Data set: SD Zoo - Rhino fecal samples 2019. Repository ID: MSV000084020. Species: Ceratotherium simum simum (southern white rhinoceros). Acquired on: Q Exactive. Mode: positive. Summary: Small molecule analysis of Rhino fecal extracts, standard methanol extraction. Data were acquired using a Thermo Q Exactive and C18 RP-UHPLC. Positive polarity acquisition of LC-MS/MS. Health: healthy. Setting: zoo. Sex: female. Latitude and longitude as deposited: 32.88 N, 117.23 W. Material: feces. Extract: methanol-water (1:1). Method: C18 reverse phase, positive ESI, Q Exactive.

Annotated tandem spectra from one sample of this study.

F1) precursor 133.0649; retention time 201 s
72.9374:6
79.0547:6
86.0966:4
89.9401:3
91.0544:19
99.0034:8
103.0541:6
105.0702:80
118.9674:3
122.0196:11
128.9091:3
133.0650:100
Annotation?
Composition C9H9O+; not identified further.
Peaks: 133.0650: precursor | 105.0702: C8H9+ | 103.0541: C8H7+ | 91.0544: C7H7+ | 79.0547: C6H7+

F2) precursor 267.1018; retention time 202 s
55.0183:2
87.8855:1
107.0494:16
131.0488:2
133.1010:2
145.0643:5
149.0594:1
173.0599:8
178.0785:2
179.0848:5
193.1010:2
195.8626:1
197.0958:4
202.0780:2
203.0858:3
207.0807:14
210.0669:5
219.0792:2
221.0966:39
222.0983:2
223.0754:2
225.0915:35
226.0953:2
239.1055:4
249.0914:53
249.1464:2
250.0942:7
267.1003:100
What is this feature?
No annotation.

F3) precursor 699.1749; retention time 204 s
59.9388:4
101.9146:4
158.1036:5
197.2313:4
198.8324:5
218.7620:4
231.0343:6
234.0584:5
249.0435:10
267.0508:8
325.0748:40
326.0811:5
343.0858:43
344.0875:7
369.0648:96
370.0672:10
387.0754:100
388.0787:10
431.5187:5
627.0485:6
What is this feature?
Unassigned.

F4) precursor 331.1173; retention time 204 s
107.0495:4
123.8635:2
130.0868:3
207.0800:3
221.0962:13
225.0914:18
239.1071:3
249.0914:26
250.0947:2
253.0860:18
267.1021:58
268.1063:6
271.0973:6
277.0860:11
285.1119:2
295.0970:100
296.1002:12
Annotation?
Likely formula C18H18O6 ([M+H]+, ion C18H19O6+).
Peaks: 295.0970: C18H15O4+ | 277.0860: C18H13O3+ | 271.0973: C16H15O4+ | 267.1021: C17H15O3+ | 253.0860: C16H13O3+ | 249.0914: C17H13O2+ | 225.0914: C15H13O2+ | 221.0962: C16H13O+
Ranked candidates for C18H18O6 [M+H]+: O=C(O)CCc1ccc(O)c(-c2cc(CCC(=O)O)ccc2O)c1 26% | O=C(O)CCc1ccc(Oc2cc(CCC(=O)O)ccc2O)cc1 8% | not listed 66%

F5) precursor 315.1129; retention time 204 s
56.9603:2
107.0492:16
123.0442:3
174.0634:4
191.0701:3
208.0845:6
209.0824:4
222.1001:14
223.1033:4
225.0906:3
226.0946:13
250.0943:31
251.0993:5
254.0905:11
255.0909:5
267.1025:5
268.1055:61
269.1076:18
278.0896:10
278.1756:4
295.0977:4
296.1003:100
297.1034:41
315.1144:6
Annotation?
Not annotated.

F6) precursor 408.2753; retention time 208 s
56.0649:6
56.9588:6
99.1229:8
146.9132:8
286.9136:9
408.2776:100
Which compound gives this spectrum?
No annotation.

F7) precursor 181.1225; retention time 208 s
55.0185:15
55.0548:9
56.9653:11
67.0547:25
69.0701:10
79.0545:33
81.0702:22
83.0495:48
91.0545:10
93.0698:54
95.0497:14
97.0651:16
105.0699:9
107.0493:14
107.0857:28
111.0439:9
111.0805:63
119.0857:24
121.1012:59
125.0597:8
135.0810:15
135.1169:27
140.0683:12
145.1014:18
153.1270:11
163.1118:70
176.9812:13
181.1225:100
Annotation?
Composition C11H17O2+; not identified further.
Peaks: 181.1225: precursor | 163.1118: C11H15O+ | 153.1270: C10H17O+ | 145.1014: C11H13+ | 135.1169: C10H15+ | 135.0810: C9H11O+ | 125.0597: C7H9O2+ | 121.1012: C9H13+ | 119.0857: C9H11+ | 111.0805: C7H11O+ | 111.0439: C6H7O2+ | 107.0857: C8H11+ | 107.0493: C7H7O+ | 105.0699: C8H9+ | 97.0651: C6H9O+ | 95.0497: C6H7O+ | 93.0698: C7H9+ | 91.0545: C7H7+ | 83.0495: C5H7O+ | 81.0702: C6H9+ | 79.0545: C6H7+ | 69.0701: C5H9+ | 67.0547: C5H7+ | 55.0548: C4H7+ | 55.0185: C3H3O+

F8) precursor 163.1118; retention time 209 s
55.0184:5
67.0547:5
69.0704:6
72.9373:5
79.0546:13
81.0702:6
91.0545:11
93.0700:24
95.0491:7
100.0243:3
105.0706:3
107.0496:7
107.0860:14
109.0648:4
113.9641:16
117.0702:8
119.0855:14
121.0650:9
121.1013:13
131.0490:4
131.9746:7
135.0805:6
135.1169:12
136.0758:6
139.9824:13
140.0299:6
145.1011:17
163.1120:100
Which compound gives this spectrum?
Composition C11H15O+; not identified further.
Peaks: 163.1120: precursor | 145.1011: C11H13+ | 135.1169: C10H15+ | 135.0805: C9H11O+ | 121.1013: C9H13+ | 121.0650: C8H9O+ | 119.0855: C9H11+ | 117.0702: C9H9+ | 109.0648: C7H9O+ | 107.0860: C8H11+ | 107.0496: C7H7O+ | 105.0706: C8H9+ | 95.0491: C6H7O+ | 93.0700: C7H9+ | 91.0545: C7H7+ | 81.0702: C6H9+ | 79.0546: C6H7+ | 69.0704: C5H9+ | 67.0547: C5H7+ | 55.0184: C3H3O+

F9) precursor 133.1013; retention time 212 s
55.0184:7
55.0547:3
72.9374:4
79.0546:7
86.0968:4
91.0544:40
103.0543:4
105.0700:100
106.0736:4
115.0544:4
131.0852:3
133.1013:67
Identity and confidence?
Composition C10H13+; not identified further.
Peaks: 133.1013: precursor | 105.0700: C8H9+ | 91.0544: C7H7+ | 79.0546: C6H7+

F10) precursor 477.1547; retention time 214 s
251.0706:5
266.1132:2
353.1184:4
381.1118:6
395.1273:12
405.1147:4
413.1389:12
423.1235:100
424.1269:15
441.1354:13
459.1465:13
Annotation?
Composition C27H25O8+; not identified further.
Peaks: 423.1235: C27H19O5+ | 413.1389: C26H21O5+ | 395.1273: C26H19O4+ | 381.1118: C25H17O4+ | 251.0706: C16H11O3+

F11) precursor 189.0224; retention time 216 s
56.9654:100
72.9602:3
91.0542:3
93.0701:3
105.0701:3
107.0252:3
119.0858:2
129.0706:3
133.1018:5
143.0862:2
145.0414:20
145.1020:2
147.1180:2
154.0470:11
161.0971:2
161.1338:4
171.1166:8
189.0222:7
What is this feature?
Unassigned.

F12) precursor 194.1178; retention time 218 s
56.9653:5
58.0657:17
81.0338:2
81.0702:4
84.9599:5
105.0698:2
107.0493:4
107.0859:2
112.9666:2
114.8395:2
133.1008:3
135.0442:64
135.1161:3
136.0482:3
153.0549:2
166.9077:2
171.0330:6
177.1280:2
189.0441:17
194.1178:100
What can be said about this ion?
Composition C11H16NO2+; not identified further.
Peaks: 194.1178: precursor | 135.1161: C10H15+ | 135.0442: C8H7O2+ | 133.1008: C10H13+ | 107.0493: C7H7O+ | 81.0702: C6H9+ | 58.0657: C3H8N+
Ranked candidates for C11H16NO2 [M]+: (4-carboxyphenyl)methyl-trimethylazanium, C[N+](C)(C)Cc1ccc(C(=O)O)cc1 30% | not listed 70%
